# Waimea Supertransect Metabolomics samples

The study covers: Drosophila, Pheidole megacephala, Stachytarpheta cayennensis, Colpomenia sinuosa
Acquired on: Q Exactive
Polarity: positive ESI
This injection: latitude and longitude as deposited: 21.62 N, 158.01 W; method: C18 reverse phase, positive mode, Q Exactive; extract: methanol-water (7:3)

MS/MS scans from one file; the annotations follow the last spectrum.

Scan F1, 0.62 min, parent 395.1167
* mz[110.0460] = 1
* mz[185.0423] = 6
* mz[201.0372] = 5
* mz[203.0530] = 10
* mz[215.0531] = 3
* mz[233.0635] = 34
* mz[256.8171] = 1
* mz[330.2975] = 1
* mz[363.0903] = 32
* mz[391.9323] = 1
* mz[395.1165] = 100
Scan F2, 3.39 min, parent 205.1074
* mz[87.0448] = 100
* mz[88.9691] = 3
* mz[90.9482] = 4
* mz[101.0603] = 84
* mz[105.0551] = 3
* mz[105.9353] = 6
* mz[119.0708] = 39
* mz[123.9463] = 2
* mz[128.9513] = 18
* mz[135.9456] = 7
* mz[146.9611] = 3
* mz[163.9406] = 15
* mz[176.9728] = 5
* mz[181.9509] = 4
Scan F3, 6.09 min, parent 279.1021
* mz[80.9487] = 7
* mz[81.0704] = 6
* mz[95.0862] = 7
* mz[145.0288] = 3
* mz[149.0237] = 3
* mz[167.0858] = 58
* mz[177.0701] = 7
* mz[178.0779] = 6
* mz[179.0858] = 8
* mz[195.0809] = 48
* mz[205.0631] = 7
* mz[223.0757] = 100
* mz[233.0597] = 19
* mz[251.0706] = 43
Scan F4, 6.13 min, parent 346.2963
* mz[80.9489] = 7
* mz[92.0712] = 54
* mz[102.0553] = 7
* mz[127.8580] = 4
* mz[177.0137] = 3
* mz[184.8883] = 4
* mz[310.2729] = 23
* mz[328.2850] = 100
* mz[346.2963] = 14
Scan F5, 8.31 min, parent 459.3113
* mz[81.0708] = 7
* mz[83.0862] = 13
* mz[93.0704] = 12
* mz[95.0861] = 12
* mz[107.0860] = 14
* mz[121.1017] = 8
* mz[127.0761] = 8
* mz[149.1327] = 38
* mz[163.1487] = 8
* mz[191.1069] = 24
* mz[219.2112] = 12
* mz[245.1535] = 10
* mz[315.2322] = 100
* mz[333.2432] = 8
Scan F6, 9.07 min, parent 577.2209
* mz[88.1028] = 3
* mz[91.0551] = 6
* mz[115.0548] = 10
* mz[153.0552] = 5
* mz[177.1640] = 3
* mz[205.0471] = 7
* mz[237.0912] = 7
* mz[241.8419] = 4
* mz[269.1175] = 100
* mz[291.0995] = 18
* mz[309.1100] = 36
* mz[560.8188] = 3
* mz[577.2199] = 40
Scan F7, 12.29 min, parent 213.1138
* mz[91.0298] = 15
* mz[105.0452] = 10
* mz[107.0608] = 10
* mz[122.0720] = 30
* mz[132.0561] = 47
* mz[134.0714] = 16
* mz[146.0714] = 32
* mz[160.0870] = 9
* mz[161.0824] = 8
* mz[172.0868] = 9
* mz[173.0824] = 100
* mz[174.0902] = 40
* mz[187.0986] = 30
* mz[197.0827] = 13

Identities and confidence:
F1 (395.1167): C13H24NaO12+; most likely C13H24O12 as [M+Na]+. No structure assigned.
Peaks: 185.0423 = C6H10NaO5+; 201.0372 = C6H10NaO6+ loss of C7H14O6; 203.0530 = C6H12NaO6+ loss of C7H12O6; 215.0531 = C7H12NaO6+ loss of C6H12O6; 233.0635 = C7H14NaO7+ loss of C6H10O5; 363.0903 = C12H20NaO11+ loss of CH4O; 395.1165 = C13H24NaO12+ (precursor)
Structure candidates for C13H24O12 [M+Na]+, most likely first: COC1(OC2(CO)OC(CO)C(O)C2O)OC(CO)C(O)C(O)C1O 0.46; COC1(OC2OC(CO)C(O)C(O)C2O)OC(CO)C(O)C(O)C1O 0.29; COC1(O)C(O)C(CO)OC(OC2C(CO)OC(O)C(O)C2O)C1O 0.04; other 0.21
F2 (205.1074): C9H17O5+; most likely C9H16O5 as [M+H]+. No structure assigned.
Peaks: 87.0448 = C4H7O2+ loss of C5H10O3; 101.0603 = C5H9O2+ loss of C4H8O3; 119.0708 = C5H11O3+ loss of C4H6O2
F3 (279.1021): Ion formula C18H15O3+; adduct and structure open.
Peaks: 81.0704 = C6H9+ loss of C12H6O3; 167.0858 = C13H11+ loss of C5H4O3; 177.0701 = C14H9+ loss of C4H6O3; 179.0858 = C14H11+ loss of C4H4O3; 195.0809 = C14H11O+ loss of C4H4O2; 223.0757 = C15H11O2+ loss of C3H4O; 233.0597 = C16H9O2+ loss of C2H6O; 251.0706 = C16H11O3+ loss of C2H4
F4 (346.2963): C19H40NO4+; most likely C19H39NO4 as [M+H]+. No structure assigned.
Peaks: 92.0712 = C3H10NO2+; 102.0553 = C4H8NO2+; 328.2850 = C19H38NO3+ loss of H2O; 346.2963 = C19H40NO4+ (precursor)
Structure candidates for C19H39NO4 [M+H]+, most likely first: CCCCCCCCCCCCCCC(O)C(=O)NC(CO)CO (in silico) 0.14; other 0.86
F5 (459.3113): Ion formula C28H43O5+; adduct and structure open.
Peaks: 81.0708 = C6H9+; 83.0862 = C6H11+; 93.0704 = C7H9+; 95.0861 = C7H11+; 107.0860 = C8H11+; 121.1017 = C9H13+; 127.0761 = C7H11O2+; 149.1327 = C11H17+; 163.1487 = C12H19+; 191.1069 = C12H15O2+; 219.2112 = C16H27+; 315.2322 = C21H31O2+ loss of C7H12O3; 333.2432 = C21H33O3+ loss of C7H10O2
F6 (577.2209): C34H34NaO7+; most likely C34H34O7 as [M+Na]+. No structure assigned.
Peaks: 91.0551 = C7H7+; 115.0548 = C9H7+; 153.0552 = C8H9O3+; 205.0471 = C9H10NaO4+; 237.0912 = C16H13O2+; 269.1175 = C17H17O3+; 291.0995 = C17H16NaO3+; 309.1100 = C17H18NaO4+; 577.2199 = C34H34NaO7+ (precursor)
Structure candidates for C34H34O7 [M+Na]+, most likely first: COc1cc(OC)c2c(c1)OC(c1ccccc1)CC2OC1CC(c2ccccc2)Oc2cc(OC)cc(OC)c21 (in silico) 0.14; COc1cc(O)c(C(C=Cc2ccccc2)OC(C=Cc2ccccc2)c2c(O)cc(OC)cc2OC)c(OC)c1 (in silico) 0.04; other 0.82
F7 (213.1138): Ion formula probably C12H13N4+. Another ion of the same compound would help confirm this.
Peaks: 91.0298 = C5H3N2+ loss of C7H10N2; 105.0452 = C6H5N2+ loss of C6H8N2; 107.0608 = C6H7N2+ loss of C6H6N2; 122.0720 = C6H8N3+ loss of C6H5N; 132.0561 = C7H6N3+ loss of C5H7N; 134.0714 = C7H8N3+ loss of C5H5N; 146.0714 = C8H8N3+ loss of C4H5N; 160.0870 = C9H10N3+ loss of C3H3N; 161.0824 = C8H9N4+ loss of C4H4; 172.0868 = C10H10N3+ loss of C2H3N; 173.0824 = C9H9N4+ loss of C3H4; 174.0902 = C9H10N4+•; 187.0986 = C10H11N4+ loss of C2H2; 197.0827 = C11H9N4+ loss of CH4
